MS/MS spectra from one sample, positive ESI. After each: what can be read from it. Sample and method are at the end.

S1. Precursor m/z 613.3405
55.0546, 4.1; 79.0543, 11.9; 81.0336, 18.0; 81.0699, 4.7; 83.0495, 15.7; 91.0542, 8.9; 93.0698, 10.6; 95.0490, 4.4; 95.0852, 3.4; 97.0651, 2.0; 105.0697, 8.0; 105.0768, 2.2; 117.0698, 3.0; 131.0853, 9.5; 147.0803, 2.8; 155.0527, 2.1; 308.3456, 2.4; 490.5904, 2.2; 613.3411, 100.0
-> [M+Na]+ of C26H54O14: HO-PEG13-OH, OCCOCCOCCOCCOCCOCCOCCOCCOCCOCCOCCOCCOCCO. Class: Organooxygen compounds. This ion alone may not settle the call. (p = 0.91). Elutes at 2.0 min.
Fragment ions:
55.0546 C4H7+
79.0543 C6H7+
81.0336 C5H5O+
81.0699 C6H9+
83.0495 C5H7O+
91.0542 C7H7+
93.0698 C7H9+
95.0490 C6H7O+
95.0852 C7H11+
97.0651 C6H9O+
105.0697 C8H9+
117.0698 C9H9+
131.0853 C10H11+
147.0803 C10H11O+
613.3411 C26H54NaO14+ (precursor)

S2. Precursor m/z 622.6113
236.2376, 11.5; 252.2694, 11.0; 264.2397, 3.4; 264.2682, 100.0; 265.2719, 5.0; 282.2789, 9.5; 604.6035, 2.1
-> ceramide; Cer 18:1;O2/22:0; C40H79NO3; [M+H]+. Elutes at 4.2 min.
Fragment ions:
236.2376 C16H30N+
252.2694 C17H34N+
264.2682 C18H34N+
282.2789 C18H36NO+

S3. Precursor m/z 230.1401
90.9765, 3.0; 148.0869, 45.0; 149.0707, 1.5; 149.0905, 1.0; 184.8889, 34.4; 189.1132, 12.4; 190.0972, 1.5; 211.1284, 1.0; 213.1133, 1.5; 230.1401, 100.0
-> Likely formula C12H15N5 ([M+H]+, ion C12H16N5+). (p = 0.91). Elutes at 5.8 min.
Fragment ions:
148.0869 C8H10N3+
189.1132 C10H13N4+
230.1401 C12H16N5+ (precursor)

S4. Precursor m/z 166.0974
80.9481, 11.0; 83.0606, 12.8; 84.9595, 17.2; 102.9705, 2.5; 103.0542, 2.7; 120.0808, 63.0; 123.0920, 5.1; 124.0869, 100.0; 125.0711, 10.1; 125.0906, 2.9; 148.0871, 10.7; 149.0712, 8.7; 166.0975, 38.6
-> Likely formula C8H11N3O ([M+H]+, ion C8H12N3O+). (p = 0.84). Elutes at 5.8 min.
Fragment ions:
83.0606 C4H7N2+
123.0920 C7H11N2+
124.0869 C6H10N3+
125.0711 C6H9N2O+
148.0871 C8H10N3+
149.0712 C8H9N2O+
166.0975 C8H12N3O+ (precursor)

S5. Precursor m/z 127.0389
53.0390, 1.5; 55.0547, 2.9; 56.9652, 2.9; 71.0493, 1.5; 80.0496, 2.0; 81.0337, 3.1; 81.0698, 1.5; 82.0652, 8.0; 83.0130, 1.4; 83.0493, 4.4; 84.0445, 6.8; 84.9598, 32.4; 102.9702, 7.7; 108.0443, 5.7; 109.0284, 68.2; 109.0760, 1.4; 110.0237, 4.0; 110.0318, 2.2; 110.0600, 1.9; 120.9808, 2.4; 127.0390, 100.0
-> Ion formula C6H7O3+; adduct and structure open. (p = 1.00). Elutes at 2.4 min.
Fragment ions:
55.0547 C4H7+
81.0337 C5H5O+
83.0493 C5H7O+
109.0284 C6H5O2+
127.0390 C6H7O3+ (precursor)

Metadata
MS platform: Q Exactive
Study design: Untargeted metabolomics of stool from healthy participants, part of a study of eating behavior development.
Run type: blank
Method: C18 RP-UHPLC, Q Exactive, positive mode
Study: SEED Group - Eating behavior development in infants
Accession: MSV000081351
